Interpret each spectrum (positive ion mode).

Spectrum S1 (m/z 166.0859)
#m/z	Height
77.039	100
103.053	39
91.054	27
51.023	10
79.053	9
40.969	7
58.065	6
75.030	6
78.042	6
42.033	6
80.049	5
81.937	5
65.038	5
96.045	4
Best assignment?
Neutral formula C9H11NO2 ([M+H]+); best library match Phenylalanine, SMILES c1ccccc1CC(N)C(=O)O. Belongs to Organic acids and derivatives > Carboxylic acids and derivatives. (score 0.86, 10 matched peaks). Observed at 2.4 min.

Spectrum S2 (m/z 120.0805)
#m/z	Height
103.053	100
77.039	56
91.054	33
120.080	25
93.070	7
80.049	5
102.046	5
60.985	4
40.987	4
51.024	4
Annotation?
Composition C8H10N+; not identified further. Observed at 2.3 min.

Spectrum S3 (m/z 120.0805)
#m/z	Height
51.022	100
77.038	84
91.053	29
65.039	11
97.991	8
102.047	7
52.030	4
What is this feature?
Composition C8H10N+; not identified further. Likely class: Benzene and substituted derivatives. Observed at 2.3 min.

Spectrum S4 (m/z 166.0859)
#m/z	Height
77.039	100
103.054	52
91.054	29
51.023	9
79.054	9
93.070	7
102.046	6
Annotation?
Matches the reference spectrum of Phenylalanine. Formula C9H11NO2, ion [M+H]+, structure NC(Cc1ccccc1)C(=O)O. Compound class: Organic acids and derivatives > Carboxylic acids and derivatives. Observed at 2.3 min.

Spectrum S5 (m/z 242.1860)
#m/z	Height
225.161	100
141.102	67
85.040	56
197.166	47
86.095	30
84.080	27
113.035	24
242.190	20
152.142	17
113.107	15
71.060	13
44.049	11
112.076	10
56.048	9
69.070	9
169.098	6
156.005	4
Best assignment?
Likely formula C12H23N3O2 ([M+H]+, ion C12H24N3O2+). Observed at 2.4 min.
Chance of each structure for C12H23N3O2 [M+H]+: 3-(4-aminobutyl)-6-(2-methylpropyl)piperazine-2,5-dione, CC(C)CC1NC(=O)C(CCCCN)NC1=O, p=40% | 3-(4-aminobutyl)-6-[(2S)-butan-2-yl]piperazine-2,5-dione, CCC(C)C1NC(=O)C(CCCCN)NC1=O (in silico), p=10% | not listed, p=50%

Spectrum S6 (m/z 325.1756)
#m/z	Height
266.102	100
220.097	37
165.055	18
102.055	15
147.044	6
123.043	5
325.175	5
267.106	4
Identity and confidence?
Likely formula C16H25N2O5 ([M]+, ion C16H25N2O5+). Likely class: Carboxylic acids and derivatives. Observed at 2.2 min.
Chance of each structure for C16H25N2O5 [M]+: C[N+](C)(C)CC(O)CC(=O)NC(Cc1ccc(O)cc1)C(=O)O (in silico), p=22% | not listed, p=78%

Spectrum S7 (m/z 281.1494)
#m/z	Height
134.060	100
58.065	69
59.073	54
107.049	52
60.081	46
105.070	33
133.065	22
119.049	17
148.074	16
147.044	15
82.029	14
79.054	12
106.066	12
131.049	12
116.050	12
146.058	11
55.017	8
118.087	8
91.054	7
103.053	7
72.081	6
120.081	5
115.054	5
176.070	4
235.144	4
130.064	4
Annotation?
Best ion formula, uncertain: C14H21N2O4+. Observed at 2.2 min.
Chance of each structure for C14H21N2O4 [M]+: C[N+](C)(C)CC(=O)NC(Cc1ccc(O)cc1)C(=O)O, p=12% | not listed, p=88%

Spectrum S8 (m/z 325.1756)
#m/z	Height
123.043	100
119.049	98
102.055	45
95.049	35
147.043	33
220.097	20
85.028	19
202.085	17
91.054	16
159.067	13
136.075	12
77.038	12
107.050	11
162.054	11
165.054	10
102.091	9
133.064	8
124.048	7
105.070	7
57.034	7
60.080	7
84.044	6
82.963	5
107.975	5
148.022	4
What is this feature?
Composition C16H25N2O5+; not identified further. Observed at 2.2 min.
Chance of each structure for C16H25N2O5 [M]+: C[N+](C)(C)CC(O)CC(=O)NC(Cc1ccc(O)cc1)C(=O)O (in silico), p=22% | not listed, p=78%

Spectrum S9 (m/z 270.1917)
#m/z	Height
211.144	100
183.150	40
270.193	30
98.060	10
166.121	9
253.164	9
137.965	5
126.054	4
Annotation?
Likely formula C12H23N5O2 ([M+H]+, ion C12H24N5O2+). Likely class: Carboxylic acids and derivatives. Observed at 2.4 min.
Chance of each structure for C12H23N5O2 [M+H]+: cyclo(L-Leu-Arg), CC(C)CC1NC(=O)C(CCCNC(=N)N)NC1=O, p=44% | CCC(C)C1NC(=O)C(CCCNC(=N)N)NC1=O (in silico), p=7% | not listed, p=49%

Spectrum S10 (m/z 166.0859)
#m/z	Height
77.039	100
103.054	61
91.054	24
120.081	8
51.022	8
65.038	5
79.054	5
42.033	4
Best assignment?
Neutral formula C9H11NO2 ([M+H]+); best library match Phenylalanine, SMILES NC(Cc1ccccc1)C(=O)O. Belongs to Carboxylic acids and derivatives. Observed at 2.2 min.

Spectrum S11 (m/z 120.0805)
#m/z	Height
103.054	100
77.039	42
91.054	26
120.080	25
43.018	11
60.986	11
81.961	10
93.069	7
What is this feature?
Composition C8H10N+; not identified further. Observed at 2.3 min.

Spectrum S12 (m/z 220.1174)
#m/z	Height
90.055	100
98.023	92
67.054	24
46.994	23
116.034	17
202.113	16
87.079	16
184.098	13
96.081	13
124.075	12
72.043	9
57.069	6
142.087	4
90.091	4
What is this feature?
Formula C9H17NO5, ion [M+H]+. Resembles pantothenic acid (CC(C)(CO)C(O)C(=O)NCCC(=O)O) but not peak for peak; possibly an isomer. Belongs to Organic oxygen compounds > Organooxygen compounds. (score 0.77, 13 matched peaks). Observed at 2.3 min.

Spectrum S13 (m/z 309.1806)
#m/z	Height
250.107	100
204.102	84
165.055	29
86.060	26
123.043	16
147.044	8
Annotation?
Likely formula C16H25N2O4 ([M]+, ion C16H25N2O4+). Likely class: Carboxylic acids and derivatives. Observed at 2.2 min.
Chance of each structure for C16H25N2O4 [M]+: C[N+](C)(C)CCCC(=O)NC(Cc1ccc(O)cc1)C(=O)O (in silico), p=23% | not listed, p=77%

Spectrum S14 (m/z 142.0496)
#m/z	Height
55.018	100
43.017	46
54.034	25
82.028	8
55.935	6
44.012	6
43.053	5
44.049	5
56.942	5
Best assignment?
Likely formula C6H7NO3 ([M+H]+, ion C6H8NO3+). Observed at 2.1 min.

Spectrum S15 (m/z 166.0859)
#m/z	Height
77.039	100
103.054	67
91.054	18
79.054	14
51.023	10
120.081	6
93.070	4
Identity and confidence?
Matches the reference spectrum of Phenylalanine. Formula C9H11NO2, ion [M+H]+, structure NC(Cc1ccccc1)C(=O)O. (Carboxylic acids and derivatives). Observed at 2.3 min.

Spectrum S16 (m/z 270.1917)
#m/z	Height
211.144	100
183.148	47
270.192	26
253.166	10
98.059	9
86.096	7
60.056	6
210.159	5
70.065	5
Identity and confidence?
Likely formula C12H23N5O2 ([M+H]+, ion C12H24N5O2+). Likely class: Carboxylic acids and derivatives. Observed at 2.5 min.
Chance of each structure for C12H23N5O2 [M+H]+: cyclo(L-Leu-Arg), CC(C)CC1NC(=O)C(CCCNC(=N)N)NC1=O, p=44% | CCC(C)C1NC(=O)C(CCCNC(=N)N)NC1=O (in silico), p=7% | not listed, p=49%

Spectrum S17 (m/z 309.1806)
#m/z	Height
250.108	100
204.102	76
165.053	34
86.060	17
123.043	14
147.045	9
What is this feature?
Likely formula C16H25N2O4 ([M]+, ion C16H25N2O4+). Likely class: Carboxylic acids and derivatives. Observed at 2.2 min.
Chance of each structure for C16H25N2O4 [M]+: C[N+](C)(C)CCCC(=O)NC(Cc1ccc(O)cc1)C(=O)O (in silico), p=23% | not listed, p=77%

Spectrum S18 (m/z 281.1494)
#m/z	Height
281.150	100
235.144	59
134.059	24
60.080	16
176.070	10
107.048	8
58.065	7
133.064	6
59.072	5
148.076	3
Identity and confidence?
Best ion formula, uncertain: C14H21N2O4+. Likely class: Carboxylic acids and derivatives. Observed at 2.2 min.
Chance of each structure for C14H20N2O4 [M+H]+: CCC(C)C(N=Cc1c(CO)cnc(C)c1O)C(=O)O, p=17% | Val-Tyr, CC(C)C(N)C(=O)NC(Cc1ccc(O)cc1)C(=O)O, p=3% | not listed, p=80%

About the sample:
Organism: Aspergillus section Flavi
Mass spectrometer: Agilent Quadrupole Time-of-Flight LC/MS
Sample: time: 7 days; material: agar culture plugs; medium: Czapek yeast agar (CYA); extract: isopropanol:ethyl acetate (1:3) with 1% formic acid
Dataset: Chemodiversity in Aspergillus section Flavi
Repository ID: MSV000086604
